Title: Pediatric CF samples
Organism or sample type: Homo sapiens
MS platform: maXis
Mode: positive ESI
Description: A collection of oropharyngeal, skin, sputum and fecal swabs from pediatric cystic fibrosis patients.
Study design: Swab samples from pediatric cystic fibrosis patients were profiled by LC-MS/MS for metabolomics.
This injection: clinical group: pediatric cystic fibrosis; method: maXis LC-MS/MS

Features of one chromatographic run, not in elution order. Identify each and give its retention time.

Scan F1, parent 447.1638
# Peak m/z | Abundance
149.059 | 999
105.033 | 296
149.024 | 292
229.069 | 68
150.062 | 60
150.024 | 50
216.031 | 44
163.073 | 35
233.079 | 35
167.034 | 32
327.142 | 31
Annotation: The ion is C23H27O9+. Another ion of the same compound would help confirm this. RT = 5.44 min.
Peak assignments: 105.033 C7H5O+; 149.059 C9H9O2+; 229.069 C10H13O6+

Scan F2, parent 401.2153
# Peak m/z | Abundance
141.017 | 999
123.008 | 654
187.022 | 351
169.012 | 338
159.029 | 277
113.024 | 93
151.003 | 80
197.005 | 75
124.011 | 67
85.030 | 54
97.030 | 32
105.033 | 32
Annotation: C20H33O8+; most likely C20H32O8 as [M+H]+. No structure assigned. Likely class: Carboxylic acids and derivatives. RT = 7.34 min.
Peak assignments: 113.024 C5H5O3+; 141.017 C6H5O4+; 159.029 C6H7O5+; 169.012 C7H5O5+

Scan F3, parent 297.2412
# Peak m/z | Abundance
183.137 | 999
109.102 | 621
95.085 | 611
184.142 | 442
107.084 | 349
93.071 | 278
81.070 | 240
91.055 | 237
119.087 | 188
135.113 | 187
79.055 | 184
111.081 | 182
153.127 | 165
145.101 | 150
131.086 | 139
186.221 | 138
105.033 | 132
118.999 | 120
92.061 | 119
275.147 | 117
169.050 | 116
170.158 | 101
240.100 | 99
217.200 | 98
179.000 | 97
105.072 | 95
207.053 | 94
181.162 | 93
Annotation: The ion is C18H33O3+. RT = 7.46 min.
Peak assignments: 81.070 C6H9+; 92.061 C7H8+•; 95.085 C7H11+; 105.033 C7H5O+; 109.102 C8H13+; 131.086 C10H11+; 145.101 C11H13+; 153.127 C10H17O+; 183.137 C11H19O2+

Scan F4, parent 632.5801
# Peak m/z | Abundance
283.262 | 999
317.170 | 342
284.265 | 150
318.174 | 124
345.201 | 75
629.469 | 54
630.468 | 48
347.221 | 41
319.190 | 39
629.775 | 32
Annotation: C37H78NO6+; most likely C37H74O6 as [M+NH4]+. No structure assigned. Likely class: Fatty Acyls. RT = 11.58 min.
Peak assignments: 283.262 C18H35O2+
Candidates for C37H74O6 [M+NH4]+, with the chance of each: CCCCCCCCCCCCCCCC(=O)OCCOCCOCCOCCOCCCCCCCCCCCCC: 50%; other: 50%

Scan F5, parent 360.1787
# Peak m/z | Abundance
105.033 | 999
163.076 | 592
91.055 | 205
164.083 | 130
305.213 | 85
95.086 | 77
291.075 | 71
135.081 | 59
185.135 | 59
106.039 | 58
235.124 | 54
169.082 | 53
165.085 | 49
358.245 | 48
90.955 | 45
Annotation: The ion is C20H26NO5+. Another ion of the same compound would help confirm this. RT = 11.83 min.
Peak assignments: 91.055 C7H7+; 95.086 C7H11+; 105.033 C7H5O+; 163.076 C10H11O2+; 164.083 C10H12O2+•

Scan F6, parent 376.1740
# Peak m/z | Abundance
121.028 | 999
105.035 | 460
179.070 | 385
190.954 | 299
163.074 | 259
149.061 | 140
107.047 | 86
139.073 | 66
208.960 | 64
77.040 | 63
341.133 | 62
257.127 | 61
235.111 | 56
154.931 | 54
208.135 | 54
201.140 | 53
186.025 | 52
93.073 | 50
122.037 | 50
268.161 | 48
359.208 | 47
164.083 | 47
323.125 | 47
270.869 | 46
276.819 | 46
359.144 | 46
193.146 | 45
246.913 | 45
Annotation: The ion is C20H26NO6+. Likely class: Benzene and substituted derivatives. RT = 6.24 min.
Peak assignments: 121.028 C7H5O2+; 163.074 C10H11O2+; 179.070 C10H11O3+; 235.111 C17H15O+

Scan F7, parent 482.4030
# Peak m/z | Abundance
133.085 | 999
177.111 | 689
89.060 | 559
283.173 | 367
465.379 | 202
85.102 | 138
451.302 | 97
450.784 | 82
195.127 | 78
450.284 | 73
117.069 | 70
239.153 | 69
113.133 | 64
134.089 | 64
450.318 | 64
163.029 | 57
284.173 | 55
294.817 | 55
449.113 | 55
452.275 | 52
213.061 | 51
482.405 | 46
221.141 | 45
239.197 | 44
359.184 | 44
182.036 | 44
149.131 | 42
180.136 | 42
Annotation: C25H56NO7+; most likely C25H52O7 as [M+NH4]+. No structure assigned. Likely class: Organooxygen compounds. RT = 7.57 min.
Peak assignments: 113.133 C8H17+; 117.069 C9H9+; 149.131 C11H17+; 283.173 C12H27O7+; 465.379 C25H53O7+ (NH3 lost); 482.405 precursor
Candidates for C25H52O7 [M+NH4]+, with the chance of each: CCCCCCCCCCCCCOCCOCCOCCOCCOCCOCCO: 30%; CC(C)CCCCCCCCCCOCCOCCOCCOCCOCCOCCO: 12%; other: 58%

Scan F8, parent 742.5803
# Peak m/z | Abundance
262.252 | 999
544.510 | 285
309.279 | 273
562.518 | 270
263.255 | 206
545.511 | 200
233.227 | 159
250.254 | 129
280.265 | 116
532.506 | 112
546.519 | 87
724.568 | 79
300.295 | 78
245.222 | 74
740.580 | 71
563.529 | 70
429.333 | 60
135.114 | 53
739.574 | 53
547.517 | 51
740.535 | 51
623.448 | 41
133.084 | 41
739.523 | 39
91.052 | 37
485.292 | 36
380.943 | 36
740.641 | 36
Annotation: C42H80NO9+; most likely C42H79NO9 as [M+H]+. No structure assigned. Likely class: Sphingolipids. RT = 10.83 min.
Peak assignments: 233.227 C17H29+; 262.252 C18H32N+; 309.279 C20H37O2+; 532.506 C35H66NO2+; 544.510 C36H66NO2+; 545.511 C33H69O5+; 562.518 C36H68NO3+; 724.568 C42H78NO8+ (H2O lost)

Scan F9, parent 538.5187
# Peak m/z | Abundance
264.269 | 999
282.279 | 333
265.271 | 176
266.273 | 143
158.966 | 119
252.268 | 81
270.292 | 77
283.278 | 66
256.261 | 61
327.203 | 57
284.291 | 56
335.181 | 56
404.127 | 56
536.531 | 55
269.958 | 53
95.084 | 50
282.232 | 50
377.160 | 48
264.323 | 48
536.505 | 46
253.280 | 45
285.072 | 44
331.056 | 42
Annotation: Head-group and chain ions give ceramide: Cer 18:1;O2/16:0, C34H67NO3, [M+H]+. RT = 12.50 min.
Peak assignments: 252.268 C17H34N+; 256.261 C16H34NO+; 264.269 C18H34N+; 282.279 C18H36NO+

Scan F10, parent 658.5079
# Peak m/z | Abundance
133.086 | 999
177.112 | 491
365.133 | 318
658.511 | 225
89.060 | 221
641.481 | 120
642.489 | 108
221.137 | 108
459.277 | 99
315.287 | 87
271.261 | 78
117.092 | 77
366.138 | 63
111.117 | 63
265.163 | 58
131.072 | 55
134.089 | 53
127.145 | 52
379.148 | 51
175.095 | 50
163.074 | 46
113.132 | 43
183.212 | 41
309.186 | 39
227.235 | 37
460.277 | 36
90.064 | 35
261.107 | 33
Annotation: C33H72NO11+; most likely C33H68O11 as [M+NH4]+. No structure assigned. Likely class: Organooxygen compounds. RT = 7.41 min.
Peak assignments: 89.060 C4H9O2+; 111.117 C8H15+; 113.132 C8H17+; 133.086 C6H13O3+; 163.074 C10H11O2+; 177.112 C8H17O4+; 221.137 C10H21O5+; 265.163 C12H25O6+; 271.261 C17H35O2+; 315.287 C19H39O3+; 459.277 C20H43O11+; 641.481 C33H69O11+ (NH3 lost); 658.511 precursor
Candidates for C33H68O11 [M+NH4]+, with the chance of each: C13-Alcohol-10-ethoxylate, CCCCCCCCCCCCCOCCOCCOCCOCCOCCOCCOCCOCCOCCOCCO: 18%; CC(C)CCCCCCCCCCOCCOCCOCCOCCOCCOCCOCCOCCOCCOCCO: 7%; other: 75%

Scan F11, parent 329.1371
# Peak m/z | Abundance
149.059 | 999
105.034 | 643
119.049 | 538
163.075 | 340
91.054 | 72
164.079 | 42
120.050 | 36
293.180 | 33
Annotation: The ion is C19H21O5+. Likely class: Benzene and substituted derivatives. RT = 6.70 min.
Peak assignments: 91.054 C7H7+; 105.034 C7H5O+; 119.049 C8H7O+; 149.059 C9H9O2+; 163.075 C10H11O2+

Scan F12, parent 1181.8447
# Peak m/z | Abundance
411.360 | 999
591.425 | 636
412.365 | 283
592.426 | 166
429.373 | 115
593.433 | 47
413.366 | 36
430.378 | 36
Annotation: The ion is C70H117O14+. Likely class: Steroids and steroid derivatives. RT = 8.30 min.
Peak assignments: 411.360 C29H47O+; 429.373 C29H49O2+

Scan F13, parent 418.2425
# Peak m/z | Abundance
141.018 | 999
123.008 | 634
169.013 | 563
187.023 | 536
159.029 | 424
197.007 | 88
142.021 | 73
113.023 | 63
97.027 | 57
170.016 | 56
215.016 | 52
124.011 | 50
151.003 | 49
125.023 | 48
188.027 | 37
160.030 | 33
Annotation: C20H36NO8+; most likely C20H32O8 as [M+NH4]+. No structure assigned. Likely class: Carboxylic acids and derivatives. RT = 7.31 min.
Peak assignments: 113.023 C5H5O3+; 125.023 C6H5O3+; 141.018 C6H5O4+; 159.029 C6H7O5+; 169.013 C7H5O5+; 187.023 C7H7O6+; 197.007 C8H5O6+

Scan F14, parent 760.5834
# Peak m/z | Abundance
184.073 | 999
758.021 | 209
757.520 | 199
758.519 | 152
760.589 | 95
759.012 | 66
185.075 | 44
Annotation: Lipid: PC 34:1 (C42H82NO8P, [M+H]+). RT = 9.43 min.
Peak assignments: 184.073 C5H15NO4P+; 760.589 precursor

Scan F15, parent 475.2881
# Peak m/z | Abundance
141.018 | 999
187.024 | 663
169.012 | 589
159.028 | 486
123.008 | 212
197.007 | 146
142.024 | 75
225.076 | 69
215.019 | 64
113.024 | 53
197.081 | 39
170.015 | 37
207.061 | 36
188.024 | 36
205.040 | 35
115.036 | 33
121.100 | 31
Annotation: The ion is C24H43O9+. Likely class: Carboxylic acids and derivatives. RT = 8.00 min.
Peak assignments: 113.024 C5H5O3+; 141.018 C6H5O4+; 159.028 C6H7O5+; 169.012 C7H5O5+; 187.024 C7H7O6+; 197.007 C8H5O6+; 225.076 C11H13O5+

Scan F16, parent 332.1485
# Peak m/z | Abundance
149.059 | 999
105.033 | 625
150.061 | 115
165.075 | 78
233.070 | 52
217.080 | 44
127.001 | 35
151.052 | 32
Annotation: Best structure, with high confidence: Diethylene glycol dibenzoate, O=C(OCCOCCOC(=O)c1ccccc1)c1ccccc1 (C18H18O5, [M+NH4]+). Likely class: Benzene and substituted derivatives. RT = 3.67 min.
Peak assignments: 105.033 C7H5O+ benzoyl; 149.059 C9H9O2+ (*CCOC(=O)c1ccccc1); 165.075 C6H13O5+
Candidates for C18H18O5 [M+NH4]+, with the chance of each: Diethylene glycol dibenzoate, O=C(OCCOCCOC(=O)c1ccccc1)c1ccccc1: 93%; other: 7%

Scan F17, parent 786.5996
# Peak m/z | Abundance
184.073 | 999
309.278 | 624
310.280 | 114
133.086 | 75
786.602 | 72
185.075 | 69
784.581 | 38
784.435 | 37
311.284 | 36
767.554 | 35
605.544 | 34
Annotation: [M+H]+ of PC 36:2, C44H84NO8P (rule-based lipid annotation). RT = 8.72 min.
Peak assignments: 184.073 C5H15NO4P+; 309.278 C20H37O2+; 786.602 precursor

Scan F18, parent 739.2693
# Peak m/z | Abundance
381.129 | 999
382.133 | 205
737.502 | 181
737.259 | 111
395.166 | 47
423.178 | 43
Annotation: The ion is C40H44NaO12+. RT = 6.20 min.
Peak assignments: 381.129 C20H22NaO6+; 395.166 C18H28NaO8+

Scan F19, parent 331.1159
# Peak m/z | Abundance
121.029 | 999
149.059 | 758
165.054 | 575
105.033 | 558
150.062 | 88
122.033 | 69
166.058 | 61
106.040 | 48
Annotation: C18H19O6+; most likely C18H18O6 as [M+H]+. No structure assigned. Likely class: Benzene and substituted derivatives. RT = 5.53 min.
Peak assignments: 105.033 C7H5O+; 121.029 C7H5O2+; 149.059 C9H9O2+; 165.054 C9H9O3+
Candidates for C18H18O6 [M+H]+, with the chance of each: O=C(OCCOCCOC(=O)c1ccc(O)cc1)c1ccccc1 (in silico): 17%; O=C(OCCOCCOC(=O)c1ccccc1O)c1ccccc1 (in silico): 6%; other: 77%
